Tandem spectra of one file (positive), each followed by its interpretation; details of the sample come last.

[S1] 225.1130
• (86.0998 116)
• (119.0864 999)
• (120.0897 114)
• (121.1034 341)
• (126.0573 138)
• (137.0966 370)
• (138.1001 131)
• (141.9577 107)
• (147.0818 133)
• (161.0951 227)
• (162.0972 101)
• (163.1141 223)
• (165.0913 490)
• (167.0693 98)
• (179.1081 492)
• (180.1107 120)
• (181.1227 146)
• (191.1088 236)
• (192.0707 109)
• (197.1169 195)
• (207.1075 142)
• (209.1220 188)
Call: The ion is C12H17O4+. RT = 2.6 min.
Assigned peaks: 119.0864: C9H11+; 137.0966: C9H13O+; 147.0818: C10H11O+; 161.0951: C11H13O+; 165.0913: C10H13O2+; 167.0693: C9H11O3+; 179.1081: C11H15O2+; 181.1227: C11H17O2+; 197.1169: C11H17O3+

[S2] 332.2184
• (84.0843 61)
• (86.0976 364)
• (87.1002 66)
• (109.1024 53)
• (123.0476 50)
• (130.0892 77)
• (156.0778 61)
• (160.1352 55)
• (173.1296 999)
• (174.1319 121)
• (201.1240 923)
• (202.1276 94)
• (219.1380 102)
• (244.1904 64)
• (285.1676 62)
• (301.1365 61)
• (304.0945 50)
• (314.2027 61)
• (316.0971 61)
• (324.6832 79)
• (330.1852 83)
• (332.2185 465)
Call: C15H30N3O5+; most likely C15H29N3O5 as [M+H]+. No structure assigned. RT = 2.6 min.
Assigned peaks: 86.0976: C5H12N+; 109.1024: C8H13+; 156.0778: C6H10N3O2+; 160.1352: C8H18NO2+; 173.1296: C8H17N2O2+; 201.1240: C9H17N2O3+; 219.1380: C14H19O2+; 244.1904: C13H26NO3+; 332.2185: C15H30N3O5+ precursor
Possible structures for C15H29N3O5 [M+H]+ (probability): Ser-Leu-Leu, CC(C)CC(NC(=O)C(CC(C)C)NC(=O)C(N)CO)C(=O)O (0.23); Ser-Leu-Ile, CCC(C)C(NC(=O)C(CC(C)C)NC(=O)C(N)CO)C(=O)O (0.09); Ser-Ile-Leu, CCC(C)C(NC(=O)C(N)CO)C(=O)NC(CC(C)C)C(=O)O (0.07); Ser-Ile-Ile, CCC(C)C(NC(=O)C(NC(=O)C(N)CO)C(C)CC)C(=O)O (0.05); other (0.56)

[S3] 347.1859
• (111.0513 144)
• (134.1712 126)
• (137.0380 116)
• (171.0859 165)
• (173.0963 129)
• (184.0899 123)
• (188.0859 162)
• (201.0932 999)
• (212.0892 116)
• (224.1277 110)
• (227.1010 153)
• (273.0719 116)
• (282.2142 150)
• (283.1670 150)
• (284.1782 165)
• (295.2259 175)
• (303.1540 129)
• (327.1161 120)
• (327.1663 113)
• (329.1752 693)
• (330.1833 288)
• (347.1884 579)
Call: The ion is C20H27O5+. RT = 4.2 min.
Assigned peaks: 173.0963: C12H13O+; 201.0932: C13H13O2+; 329.1752: C20H25O4+; 347.1884: C20H27O5+ precursor

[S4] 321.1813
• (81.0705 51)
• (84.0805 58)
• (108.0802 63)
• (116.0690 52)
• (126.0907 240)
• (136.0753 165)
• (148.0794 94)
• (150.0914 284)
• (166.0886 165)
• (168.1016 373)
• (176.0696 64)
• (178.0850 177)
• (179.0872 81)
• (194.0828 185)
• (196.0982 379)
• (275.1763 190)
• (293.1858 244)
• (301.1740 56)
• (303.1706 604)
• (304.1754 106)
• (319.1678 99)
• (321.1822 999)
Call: C17H25N2O4+; most likely C17H24N2O4 as [M+H]+. No structure assigned. RT = 3.7 min.
Assigned peaks: 81.0705: C6H9+; 84.0805: C5H10N+; 108.0802: C7H10N+; 126.0907: C7H12NO+; 136.0753: C8H10NO+; 150.0914: C9H12NO+; 168.1016: C9H14NO2+; 176.0696: C10H10NO2+; 178.0850: C10H12NO2+; 194.0828: C10H12NO3+; 196.0982: C10H14NO3+; 275.1763: C16H23N2O2+; 293.1858: C16H25N2O3+; 303.1706: C17H23N2O3+; 321.1822: C17H25N2O4+ precursor

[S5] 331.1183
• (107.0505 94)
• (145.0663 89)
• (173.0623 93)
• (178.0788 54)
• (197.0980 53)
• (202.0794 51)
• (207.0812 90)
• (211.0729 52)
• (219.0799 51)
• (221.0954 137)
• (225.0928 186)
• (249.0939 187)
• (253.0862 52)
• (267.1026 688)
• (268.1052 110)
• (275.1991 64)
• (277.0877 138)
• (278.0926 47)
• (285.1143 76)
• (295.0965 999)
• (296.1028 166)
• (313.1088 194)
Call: The ion is C18H19O6+. RT = 3.4 min.
Assigned peaks: 107.0505: C7H7O+; 145.0663: C10H9O+; 197.0980: C14H13O+; 207.0812: C15H11O+; 219.0799: C16H11O+; 221.0954: C16H13O+; 225.0928: C15H13O2+; 249.0939: C17H13O2+; 253.0862: C16H13O3+; 267.1026: C17H15O3+; 277.0877: C18H13O3+; 285.1143: C17H17O4+; 295.0965: C18H15O4+; 313.1088: C18H17O5+

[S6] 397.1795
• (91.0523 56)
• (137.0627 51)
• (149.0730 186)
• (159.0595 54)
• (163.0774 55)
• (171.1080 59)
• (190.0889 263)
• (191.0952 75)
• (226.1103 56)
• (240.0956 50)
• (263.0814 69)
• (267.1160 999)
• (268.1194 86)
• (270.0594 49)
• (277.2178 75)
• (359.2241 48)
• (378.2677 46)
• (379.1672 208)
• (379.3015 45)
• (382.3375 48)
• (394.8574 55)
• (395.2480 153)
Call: C19H29N2O5S+; most likely C19H28N2O5S as [M+H]+. No structure assigned. RT = 4.0 min.
Assigned peaks: 137.0627: C5H13O2S+; 159.0595: C6H11N2OS+; 190.0889: C8H16NO2S+; 226.1103: C8H20NO4S+; 277.2178: C18H29O2+; 379.1672: C19H27N2O4S+
Possible structures for C19H28N2O5S [M+H]+ (probability): CC(C)(CO)C(O)C(=O)NCCC(=O)NCCSC(=O)Cc1ccccc1 (in silico) (0.22); other (0.78)

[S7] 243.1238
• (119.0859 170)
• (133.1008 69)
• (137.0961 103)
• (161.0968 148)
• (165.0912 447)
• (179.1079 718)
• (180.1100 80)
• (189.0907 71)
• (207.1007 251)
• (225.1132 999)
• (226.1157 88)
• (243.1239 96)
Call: C12H19O5+; most likely C12H18O5 as [M+H]+. No structure assigned. RT = 2.6 min.
Assigned peaks: 119.0859: C9H11+; 133.1008: C10H13+; 137.0961: C9H13O+; 161.0968: C11H13O+; 165.0912: C10H13O2+; 179.1079: C11H15O2+; 189.0907: C12H13O2+; 207.1007: C12H15O3+; 225.1132: C12H17O4+; 243.1239: C12H19O5+ precursor
Possible structures for C12H18O5 [M+H]+ (probability): O=C(O)CCC12CCCCC1(O)OC(=O)CC2 (0.10); O=C(O)CCC1(CCC(=O)O)CCCCC1=O (0.09); O=C(O)CCCCC1C(=O)CCC1CC(=O)O (in silico) (0.07); CC1CCC(CC(=O)O)C(CCC(=O)O)C1=O (0.05); 3-[3-(2-carboxyethyl)-2-oxocyclohexyl]propanoic acid, O=C(O)CCC1CCCC(CCC(=O)O)C1=O (0.04); other (0.65)

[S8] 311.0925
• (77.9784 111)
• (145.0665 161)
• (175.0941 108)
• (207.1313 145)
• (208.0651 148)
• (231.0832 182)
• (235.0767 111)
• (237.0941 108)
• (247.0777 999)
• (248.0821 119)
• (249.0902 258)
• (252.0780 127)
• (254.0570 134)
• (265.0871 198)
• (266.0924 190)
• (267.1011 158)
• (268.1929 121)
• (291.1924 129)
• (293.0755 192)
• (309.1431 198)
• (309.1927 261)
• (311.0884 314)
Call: The ion is C18H15O5+. RT = 3.1 min.
Assigned peaks: 145.0665: C10H9O+; 231.0832: C17H11O+; 235.0767: C16H11O2+; 247.0777: C17H11O2+; 249.0902: C17H13O2+; 265.0871: C17H13O3+; 267.1011: C17H15O3+

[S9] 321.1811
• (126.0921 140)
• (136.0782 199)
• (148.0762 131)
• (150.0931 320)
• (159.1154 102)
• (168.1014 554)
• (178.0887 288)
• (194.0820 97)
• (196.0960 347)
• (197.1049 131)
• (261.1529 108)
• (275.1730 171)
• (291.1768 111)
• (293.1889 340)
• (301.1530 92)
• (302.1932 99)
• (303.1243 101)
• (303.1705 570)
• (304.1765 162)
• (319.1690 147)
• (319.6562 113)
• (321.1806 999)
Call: C17H25N2O4+; most likely C17H24N2O4 as [M+H]+. No structure assigned. RT = 3.7 min.
Assigned peaks: 126.0921: C7H12NO+; 148.0762: C9H10NO+; 150.0931: C9H12NO+; 168.1014: C9H14NO2+; 194.0820: C10H12NO3+; 196.0960: C10H14NO3+; 293.1889: C16H25N2O3+; 303.1705: C17H23N2O3+; 321.1806: C17H25N2O4+ precursor

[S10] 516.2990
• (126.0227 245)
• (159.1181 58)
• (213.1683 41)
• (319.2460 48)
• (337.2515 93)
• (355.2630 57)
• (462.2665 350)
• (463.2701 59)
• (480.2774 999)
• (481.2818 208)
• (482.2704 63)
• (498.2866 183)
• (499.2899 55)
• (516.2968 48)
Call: Formula C26H45NO7S, ion [M+H]+. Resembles taurohyocholic acid (CC(CCC(=O)NCCS(=O)(=O)O)C1CCC2C3C(O)C(O)C4CC(O)CCC4(C)C3CCC12C) but not peak for peak; possibly an isomer. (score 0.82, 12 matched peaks). RT = 4.0 min.
Assigned peaks: 126.0227: C2H8NO3S+; 337.2515: C24H33O+; 355.2630: C24H35O2+; 462.2665: C26H40NO4S+; 480.2774: C26H42NO5S+; 498.2866: C26H44NO6S+; 516.2968: C26H46NO7S+ precursor

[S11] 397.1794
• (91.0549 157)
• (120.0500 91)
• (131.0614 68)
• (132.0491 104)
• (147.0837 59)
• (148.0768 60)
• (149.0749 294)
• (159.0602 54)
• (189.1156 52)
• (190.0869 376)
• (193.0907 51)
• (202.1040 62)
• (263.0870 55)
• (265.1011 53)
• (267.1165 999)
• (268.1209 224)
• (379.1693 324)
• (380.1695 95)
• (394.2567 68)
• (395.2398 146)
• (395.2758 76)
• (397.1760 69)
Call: C19H29N2O5S+; most likely C19H28N2O5S as [M+H]+. No structure assigned. RT = 4.0 min.
Assigned peaks: 91.0549: C7H7+; 131.0614: C8H7N2+; 132.0491: C5H10NOS+; 147.0837: C7H15OS+; 148.0768: C9H10NO+; 149.0749: C5H13N2OS+; 159.0602: C6H11N2OS+; 190.0869: C11H12NO2+; 193.0907: C8H17O3S+; 263.0870: C13H15N2O2S+; 265.1011: C13H17N2O2S+; 267.1165: C13H19N2O2S+; 379.1693: C19H27N2O4S+; 397.1760: C19H29N2O5S+ precursor
Possible structures for C19H28N2O5S [M+H]+ (probability): CC(C)(CO)C(O)C(=O)NCCC(=O)NCCSC(=O)Cc1ccccc1 (in silico) (0.22); other (0.78)

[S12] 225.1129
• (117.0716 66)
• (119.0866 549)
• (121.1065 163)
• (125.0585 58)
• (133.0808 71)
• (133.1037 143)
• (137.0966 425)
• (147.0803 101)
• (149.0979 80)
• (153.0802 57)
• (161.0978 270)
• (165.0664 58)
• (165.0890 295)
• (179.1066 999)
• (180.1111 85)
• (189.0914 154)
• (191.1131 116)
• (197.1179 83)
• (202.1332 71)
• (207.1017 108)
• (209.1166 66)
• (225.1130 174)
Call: The ion is C12H17O4+. RT = 2.6 min.
Assigned peaks: 117.0716: C9H9+; 119.0866: C9H11+; 125.0585: C7H9O2+; 137.0966: C9H13O+; 147.0803: C10H11O+; 149.0979: C10H13O+; 161.0978: C11H13O+; 179.1066: C11H15O2+; 189.0914: C12H13O2+; 197.1179: C11H17O3+; 207.1017: C12H15O3+; 225.1130: C12H17O4+ precursor

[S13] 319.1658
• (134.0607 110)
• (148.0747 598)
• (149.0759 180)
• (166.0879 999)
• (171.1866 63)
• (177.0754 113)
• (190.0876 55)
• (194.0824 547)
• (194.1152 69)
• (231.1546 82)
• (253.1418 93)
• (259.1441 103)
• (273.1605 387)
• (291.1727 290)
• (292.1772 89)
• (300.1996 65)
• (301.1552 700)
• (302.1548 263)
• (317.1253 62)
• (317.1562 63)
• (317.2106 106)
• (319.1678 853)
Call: C17H23N2O4+; most likely C17H22N2O4 as [M+H]+. No structure assigned. RT = 3.5 min.
Assigned peaks: 134.0607: C8H8NO+; 148.0747: C9H10NO+; 166.0879: C9H12NO2+; 190.0876: C11H12NO2+; 194.0824: C10H12NO3+; 253.1418: C14H21O4+; 259.1441: C15H19N2O2+; 273.1605: C16H21N2O2+; 291.1727: C16H23N2O3+; 301.1552: C17H21N2O3+; 319.1678: C17H23N2O4+ precursor

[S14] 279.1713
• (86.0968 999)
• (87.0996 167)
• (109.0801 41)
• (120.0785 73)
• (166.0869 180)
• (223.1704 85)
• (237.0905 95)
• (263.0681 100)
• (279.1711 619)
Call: C15H23N2O3+; most likely C15H22N2O3 as [M+H]+. No structure assigned. RT = 3.1 min.
Assigned peaks: 86.0968: C5H12N+; 166.0869: C9H12NO2+; 223.1704: C14H23O2+; 279.1711: C15H23N2O3+ precursor
Possible structures for C15H22N2O3 [M+H]+ (probability): H-Leu-Phe-OH, CC(C)CC(N)C(=O)NC(Cc1ccccc1)C(=O)O (0.08); H-Ile-Phe, CCC(C)C(N)C(=O)NC(Cc1ccccc1)C(=O)O (0.05); other (0.87)

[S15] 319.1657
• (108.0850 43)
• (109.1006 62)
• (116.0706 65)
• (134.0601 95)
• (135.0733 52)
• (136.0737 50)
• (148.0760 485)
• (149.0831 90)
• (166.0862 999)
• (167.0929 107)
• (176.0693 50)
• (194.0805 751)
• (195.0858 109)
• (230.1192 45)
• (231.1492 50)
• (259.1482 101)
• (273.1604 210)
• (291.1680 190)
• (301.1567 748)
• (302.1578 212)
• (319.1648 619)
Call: C17H23N2O4+; most likely C17H22N2O4 as [M+H]+. No structure assigned. RT = 3.5 min.
Assigned peaks: 109.1006: C8H13+; 116.0706: C5H10NO2+; 134.0601: C8H8NO+; 148.0760: C9H10NO+; 166.0862: C9H12NO2+; 194.0805: C10H12NO3+; 230.1192: C14H16NO2+; 231.1492: C14H19N2O+; 273.1604: C16H21N2O2+; 301.1567: C17H21N2O3+; 319.1648: C17H23N2O4+ precursor

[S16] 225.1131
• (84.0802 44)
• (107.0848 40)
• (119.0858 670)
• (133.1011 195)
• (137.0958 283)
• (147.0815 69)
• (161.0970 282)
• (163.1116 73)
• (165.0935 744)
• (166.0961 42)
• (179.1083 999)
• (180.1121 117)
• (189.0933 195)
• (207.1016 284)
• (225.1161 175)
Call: The ion is C12H17O4+. RT = 2.6 min.
Assigned peaks: 107.0848: C8H11+; 119.0858: C9H11+; 133.1011: C10H13+; 137.0958: C9H13O+; 147.0815: C10H11O+; 161.0970: C11H13O+; 163.1116: C11H15O+; 179.1083: C11H15O2+; 189.0933: C12H13O2+; 207.1016: C12H15O3+

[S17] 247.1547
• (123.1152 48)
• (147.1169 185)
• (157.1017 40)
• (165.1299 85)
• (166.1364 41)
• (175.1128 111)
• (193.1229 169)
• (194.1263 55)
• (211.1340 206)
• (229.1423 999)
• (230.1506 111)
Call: C12H23O5+; most likely C12H22O5 as [M+H]+. No structure assigned. RT = 3.3 min.
Assigned peaks: 147.1169: C11H15+; 157.1017: C12H13+; 175.1128: C12H15O+; 193.1229: C12H17O2+; 211.1340: C12H19O3+; 229.1423: C12H21O4+
Possible structures for C12H22O5 [M+H]+ (probability): 3-hydroxydodecanedioic acid, O=C(O)CCCCCCCCC(O)CC(=O)O (0.30); 6-hydroxydodecanedioic acid, O=C(O)CCCCCC(O)CCCCC(=O)O (0.05); 5-hydroxydodecanedioic acid, O=C(O)CCCCCCC(O)CCCC(=O)O (0.05); 4-hydroxydodecanedioic acid, O=C(O)CCCCCCCC(O)CCC(=O)O (in silico) (0.05); other (0.55)

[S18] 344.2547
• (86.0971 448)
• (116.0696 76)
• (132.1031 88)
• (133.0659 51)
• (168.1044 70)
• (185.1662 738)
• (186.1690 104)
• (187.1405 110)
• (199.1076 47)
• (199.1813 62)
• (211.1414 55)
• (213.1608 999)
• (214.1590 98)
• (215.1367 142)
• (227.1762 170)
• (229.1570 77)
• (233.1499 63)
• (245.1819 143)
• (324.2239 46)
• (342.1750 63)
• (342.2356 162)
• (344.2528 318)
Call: C17H34N3O4+; most likely C17H33N3O4 as [M+H]+. No structure assigned. RT = 2.7 min.
Assigned peaks: 86.0971: C5H12N+; 116.0696: C5H10NO2+; 132.1031: C6H14NO2+; 133.0659: C9H9O+; 185.1662: C10H21N2O+; 199.1076: C9H15N2O3+; 199.1813: C11H23N2O+; 213.1608: C11H21N2O2+; 214.1590: C15H20N+; 227.1762: C12H23N2O2+; 229.1570: C11H21N2O3+; 233.1499: C10H21N2O4+; 344.2528: C17H34N3O4+ precursor

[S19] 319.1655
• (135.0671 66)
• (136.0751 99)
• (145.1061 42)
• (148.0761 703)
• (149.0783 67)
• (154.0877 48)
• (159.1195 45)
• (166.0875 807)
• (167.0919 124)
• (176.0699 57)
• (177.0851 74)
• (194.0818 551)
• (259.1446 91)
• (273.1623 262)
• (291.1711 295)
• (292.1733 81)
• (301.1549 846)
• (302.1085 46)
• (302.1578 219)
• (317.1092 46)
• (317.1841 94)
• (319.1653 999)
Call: C17H23N2O4+; most likely C17H22N2O4 as [M+H]+. No structure assigned. RT = 3.5 min.
Assigned peaks: 135.0671: C5H11O4+; 136.0751: C8H10NO+; 148.0761: C9H10NO+; 154.0877: C8H12NO2+; 166.0875: C9H12NO2+; 176.0699: C10H10NO2+; 194.0818: C10H12NO3+; 259.1446: C15H19N2O2+; 273.1623: C16H21N2O2+; 291.1711: C16H23N2O3+; 301.1549: C17H21N2O3+; 319.1653: C17H23N2O4+ precursor

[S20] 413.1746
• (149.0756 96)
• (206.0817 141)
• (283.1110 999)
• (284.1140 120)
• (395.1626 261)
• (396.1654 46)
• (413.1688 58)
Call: C19H29N2O6S+; most likely C19H28N2O6S as [M+H]+. No structure assigned. RT = 3.2 min.
Assigned peaks: 149.0756: C5H13N2OS+; 206.0817: C11H12NO3+; 395.1626: C19H27N2O5S+
Possible structures for C19H28N2O6S [M+H]+ (probability): CC(C)(CO)C(O)C(=O)NCCC(=O)NCCSC(=O)Cc1ccc(O)cc1 (in silico) (0.19); other (0.81)

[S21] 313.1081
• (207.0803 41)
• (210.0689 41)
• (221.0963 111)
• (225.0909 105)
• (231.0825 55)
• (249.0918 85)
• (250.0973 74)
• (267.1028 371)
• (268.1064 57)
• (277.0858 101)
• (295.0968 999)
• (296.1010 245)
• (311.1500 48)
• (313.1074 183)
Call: Level 3: related to the [M+H]+ ion of Hydrangenol, O=C1OC(c2ccc(O)cc2)Cc2cccc(O)c21, with +C3H4O (+56.0262 Da). 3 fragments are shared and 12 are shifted. Ion C18H17O5+, neutral C18H16O5. The scaffold is a hypothesis. RT = 3.3 min.
Assigned peaks: 221.0963: C16H13O+; 225.0909: C15H13O2+; 249.0918: C17H13O2+; 267.1028: C17H15O3+; 277.0858: C18H13O3+; 295.0968: C18H15O4+; 313.1074: C18H17O5+ precursor

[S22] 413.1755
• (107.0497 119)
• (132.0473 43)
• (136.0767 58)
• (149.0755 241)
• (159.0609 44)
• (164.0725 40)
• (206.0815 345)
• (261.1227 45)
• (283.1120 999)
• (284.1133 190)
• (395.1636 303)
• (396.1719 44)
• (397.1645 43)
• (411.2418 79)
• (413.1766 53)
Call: C19H29N2O6S+; most likely C19H28N2O6S as [M+H]+. No structure assigned. RT = 3.1 min.
Assigned peaks: 107.0497: C7H7O+; 132.0473: C5H10NOS+; 136.0767: C8H10NO+; 149.0755: C5H13N2OS+; 164.0725: C9H10NO2+; 206.0815: C11H12NO3+; 261.1227: C14H17N2O3+; 283.1120: C13H19N2O3S+; 395.1636: C19H27N2O5S+; 413.1766: C19H29N2O6S+ precursor
Possible structures for C19H28N2O6S [M+H]+ (probability): CC(C)(CO)C(O)C(=O)NCCC(=O)NCCSC(=O)Cc1ccc(O)cc1 (in silico) (0.19); other (0.81)

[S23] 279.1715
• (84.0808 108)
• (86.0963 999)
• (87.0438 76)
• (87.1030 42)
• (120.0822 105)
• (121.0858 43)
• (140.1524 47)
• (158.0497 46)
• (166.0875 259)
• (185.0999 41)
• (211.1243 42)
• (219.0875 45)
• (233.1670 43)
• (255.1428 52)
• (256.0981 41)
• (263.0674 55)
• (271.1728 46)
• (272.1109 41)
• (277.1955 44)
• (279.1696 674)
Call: The ion is C15H23N2O3+. RT = 3.1 min.
Assigned peaks: 84.0808: C5H10N+; 86.0963: C5H12N+; 87.0438: C4H7O2+; 120.0822: C8H10N+; 166.0875: C9H12NO2+; 211.1243: C14H15N2+; 233.1670: C14H21N2O+; 279.1696: C15H23N2O3+ precursor

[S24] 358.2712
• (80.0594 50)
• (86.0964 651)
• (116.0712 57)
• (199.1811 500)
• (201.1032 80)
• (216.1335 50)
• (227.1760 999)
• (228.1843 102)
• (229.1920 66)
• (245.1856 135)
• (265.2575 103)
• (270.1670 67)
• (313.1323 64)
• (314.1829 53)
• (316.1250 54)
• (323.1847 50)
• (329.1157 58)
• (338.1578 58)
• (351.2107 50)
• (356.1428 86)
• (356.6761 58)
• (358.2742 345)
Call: C18H36N3O4+; most likely C18H35N3O4 as [M+H]+. No structure assigned. RT = 3.1 min.
Assigned peaks: 86.0964: C5H12N+; 116.0712: C5H10NO2+; 199.1811: C11H23N2O+; 216.1335: C9H18N3O3+; 227.1760: C12H23N2O2+; 229.1920: C12H25N2O2+; 245.1856: C12H25N2O3+; 358.2742: C18H36N3O4+ precursor
Possible structures for C18H35N3O4 [M+H]+ (probability): Leu-leu-leu, CC(C)CC(N)C(=O)NC(CC(C)C)C(=O)NC(CC(C)C)C(=O)O (0.14); Ile-Ile-Ile, CCC(C)C(N)C(=O)NC(C(=O)NC(C(=O)O)C(C)CC)C(C)CC (0.04); Ile-Leu-Leu, CCC(C)C(N)C(=O)NC(CC(C)C)C(=O)NC(CC(C)C)C(=O)O (0.03); Leu-Ile-Leu, CCC(C)C(NC(=O)C(N)CC(C)C)C(=O)NC(CC(C)C)C(=O)O (0.03); other (0.76)

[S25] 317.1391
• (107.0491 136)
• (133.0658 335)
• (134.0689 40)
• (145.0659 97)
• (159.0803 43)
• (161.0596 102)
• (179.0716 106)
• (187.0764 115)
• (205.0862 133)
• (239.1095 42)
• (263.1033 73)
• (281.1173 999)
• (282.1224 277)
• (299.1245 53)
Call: C18H21O5+; most likely C18H20O5 as [M+H]+. No structure assigned. RT = 3.1 min.
Assigned peaks: 107.0491: C7H7O+; 133.0658: C9H9O+; 145.0659: C10H9O+; 159.0803: C11H11O+; 161.0596: C10H9O2+; 179.0716: C10H11O3+; 187.0764: C12H11O2+; 205.0862: C12H13O3+; 239.1095: C16H15O2+; 281.1173: C18H17O3+

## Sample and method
Source: Mus musculus
MS platform: maXis
Preparation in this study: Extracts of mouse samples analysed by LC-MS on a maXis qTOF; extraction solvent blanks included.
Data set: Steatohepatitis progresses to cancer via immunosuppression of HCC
Keywords: HCC, NAFLD, NASH
Accession: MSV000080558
